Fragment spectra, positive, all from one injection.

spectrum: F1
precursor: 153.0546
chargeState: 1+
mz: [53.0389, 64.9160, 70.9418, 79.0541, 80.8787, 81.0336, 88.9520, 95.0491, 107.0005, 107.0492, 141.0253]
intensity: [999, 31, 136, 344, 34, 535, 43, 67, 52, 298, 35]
assignment: ["C4H5+", null, null, "C6H7+", null, "C5H5O+", null, "C6H7O+", null, "C7H7O+", null]
-> Composition C8H9O3+; not identified further. (p = 1.00).

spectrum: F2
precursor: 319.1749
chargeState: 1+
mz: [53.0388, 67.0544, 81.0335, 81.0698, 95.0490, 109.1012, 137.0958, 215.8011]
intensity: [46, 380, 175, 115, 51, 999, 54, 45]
assignment: ["C4H5+", "C5H7+", "C5H5O+", "C6H9+", "C6H7O+", "C8H13+", "C9H13O+", null]
-> Likely formula C15H26O7 ([M+H]+, ion C15H27O7+). Class: Fatty Acyls. (p = 0.96).

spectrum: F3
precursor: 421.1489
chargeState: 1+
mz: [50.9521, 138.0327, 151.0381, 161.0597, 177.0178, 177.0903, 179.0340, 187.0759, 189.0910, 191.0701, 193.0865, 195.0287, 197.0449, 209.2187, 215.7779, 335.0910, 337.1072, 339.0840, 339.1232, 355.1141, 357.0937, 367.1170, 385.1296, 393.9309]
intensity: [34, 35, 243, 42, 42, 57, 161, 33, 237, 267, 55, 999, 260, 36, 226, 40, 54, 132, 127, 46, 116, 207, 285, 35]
assignment: [null, null, "C8H7O3+", "C10H9O2+", "C9H5O4+", "C11H13O2+", "C9H7O4+", null, "C12H13O2+", "C11H11O3+", "C11H13O3+", "C9H7O5+", "C9H9O5+", null, null, null, "C20H17O5+", null, "C20H19O5+", null, null, "C21H19O6+", null, null]
-> Composition C21H25O9+; not identified further. (p = 1.00).

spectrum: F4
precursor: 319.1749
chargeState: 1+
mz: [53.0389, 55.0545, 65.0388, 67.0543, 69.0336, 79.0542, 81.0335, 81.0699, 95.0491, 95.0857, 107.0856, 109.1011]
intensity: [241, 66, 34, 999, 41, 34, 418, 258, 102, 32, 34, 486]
assignment: ["C4H5+", "C4H7+", null, "C5H7+", "C4H5O+", null, "C5H5O+", "C6H9+", "C6H7O+", null, null, "C8H13+"]
-> Likely formula C15H26O7 ([M+H]+, ion C15H27O7+). (p = 0.92).

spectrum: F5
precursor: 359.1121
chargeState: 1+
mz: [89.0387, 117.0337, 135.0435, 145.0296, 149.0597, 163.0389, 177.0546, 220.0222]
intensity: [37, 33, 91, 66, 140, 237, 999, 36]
assignment: [null, null, "C8H7O2+", null, "C9H9O2+", "C9H7O3+", "C10H9O3+", null]
-> Likely formula C19H18O7 ([M+H]+, ion C19H19O7+). Class: Cinnamic acids and derivatives. (p = 0.98).
Ranked candidates for C19H18O7 [M+H]+: COc1ccc(C=CC(=O)OCC(=O)Cc2ccc(O)c(O)c2)cc1O 0.20 | COc1ccc(C=CC(=O)Oc2c(OC)cc(C=O)cc2OC)cc1O (in silico) 0.14 | other 0.66

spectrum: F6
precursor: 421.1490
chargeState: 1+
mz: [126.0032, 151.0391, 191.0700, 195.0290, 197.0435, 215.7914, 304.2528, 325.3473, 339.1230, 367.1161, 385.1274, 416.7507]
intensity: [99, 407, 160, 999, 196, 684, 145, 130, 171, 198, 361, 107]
assignment: [null, "C8H7O3+", "C11H11O3+", "C9H7O5+", "C9H9O5+", null, null, null, "C20H19O5+", null, "C21H21O7+", null]
-> Composition C21H25O9+; not identified further. (p = 1.00).

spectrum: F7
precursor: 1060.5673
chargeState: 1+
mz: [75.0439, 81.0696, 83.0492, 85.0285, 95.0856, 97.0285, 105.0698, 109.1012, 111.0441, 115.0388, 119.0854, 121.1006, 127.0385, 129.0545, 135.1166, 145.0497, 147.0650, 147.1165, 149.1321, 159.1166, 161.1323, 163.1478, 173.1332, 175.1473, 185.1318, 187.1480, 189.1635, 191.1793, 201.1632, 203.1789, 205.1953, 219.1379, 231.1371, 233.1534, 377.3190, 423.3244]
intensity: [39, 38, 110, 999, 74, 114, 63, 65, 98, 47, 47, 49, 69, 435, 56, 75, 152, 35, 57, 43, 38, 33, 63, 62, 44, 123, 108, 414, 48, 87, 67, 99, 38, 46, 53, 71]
assignment: [null, null, "C5H7O+", "C4H5O2+", "C7H11+", "C5H5O2+", "C8H9+", "C8H13+", "C6H7O2+", "C5H7O3+", "C9H11+", "C9H13+", "C6H7O3+", "C6H9O3+", "C10H15+", "C6H9O4+", "C6H11O4+", null, "C11H17+", "C12H15+", null, null, "C13H17+", "C13H19+", "C14H17+", "C14H19+", "C14H21+", "C14H23+", "C15H21+", "C15H23+", "C15H25+", "C14H19O2+", null, "C15H21O2+", null, null]
-> [M+NH4]+ of C52H82O21: C=C1CCC2(C(=O)OC3OC(CO)C(O)C(O)C3O)CCC3(C)C(=CCC4C5(C)CCC(OC6OC(CO)C(OC7OC(C)C(O)C(O)C7O)C(OC7OCC(O)C(O)C7O)C6O)C(C)(C)C5CCC43C)C2C1, or an isomer much like it. Class: Prenol lipids. (p = 0.93).
Ranked candidates for C52H82O21 [M+NH4]+: C=C1CCC2(C(=O)OC3OC(CO)C(O)C(O)C3O)CCC3(C)C(=CCC4C5(C)CCC(OC6OCC(O)C(OC7OC(CO)C(O)C(O)C7OC7OC(C)C(O)C(O)C7O)C6O)C(C)(C)C5CCC43C)C2C1 0.07 | Ciwujianoside C1, C=C1CCC2(C(=O)OC3OC(COC4OC(CO)C(OC5OC(C)C(O)C(O)C5O)C(O)C4O)C(O)C(O)C3O)CCC3(C)C(=CCC4C5(C)CCC(OC6OCC(O)C(O)C6O)C(C)(C)C5CCC43C)C2C1 0.06 | C=C1CCC2(C(=O)OC3OC(O)C(COC4OC(CO)C(O)C(O)C4O)C(O)C3O)CCC3(C)C(=CCC4C5(C)CCC(OC6OCC(O)C(O)C6OC6OC(C)C(O)C(O)C6O)C(C)(C)C5CCC43C)C2C1 0.06 | C=C1CCC2(C(=O)OC3OC(CO)C(O)C(O)C3O)CCC3(C)C(=CCC4C5(C)CCC(OC6OC(CO)C(OC7OC(C)C(O)C(O)C7O)C(OC7OCC(O)C(O)C7O)C6O)C(C)(C)C5CCC43C)C2C1 0.05 | other 0.76

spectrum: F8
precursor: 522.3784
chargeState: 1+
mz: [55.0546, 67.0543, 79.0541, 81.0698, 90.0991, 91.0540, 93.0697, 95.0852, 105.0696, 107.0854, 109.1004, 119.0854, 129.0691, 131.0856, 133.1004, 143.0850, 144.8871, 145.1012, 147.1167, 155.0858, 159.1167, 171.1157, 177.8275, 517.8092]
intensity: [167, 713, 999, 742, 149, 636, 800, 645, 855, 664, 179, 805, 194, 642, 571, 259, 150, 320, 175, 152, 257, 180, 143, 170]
assignment: ["C4H7+", "C5H7+", "C6H7+", "C6H9+", null, "C7H7+", "C7H9+", "C7H11+", "C8H9+", "C8H11+", "C8H13+", "C9H11+", "C10H9+", "C10H11+", "C10H13+", "C11H11+", null, "C11H13+", "C11H15+", "C12H11+", "C12H15+", null, null, null]
-> Likely formula C30H48O6 ([M+NH4]+, ion C30H52NO6+). (p = 0.93).

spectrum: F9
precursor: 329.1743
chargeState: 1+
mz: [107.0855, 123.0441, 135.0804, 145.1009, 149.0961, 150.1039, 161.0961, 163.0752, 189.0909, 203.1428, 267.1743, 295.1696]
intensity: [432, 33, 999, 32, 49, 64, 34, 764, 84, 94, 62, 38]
assignment: ["C8H11+", null, "C9H11O+", null, "C10H13O+", null, null, "C10H11O2+", "C12H13O2+", "C14H19O+", "C19H23O+", null]
-> Composition C20H25O4+; not identified further. (p = 1.00).
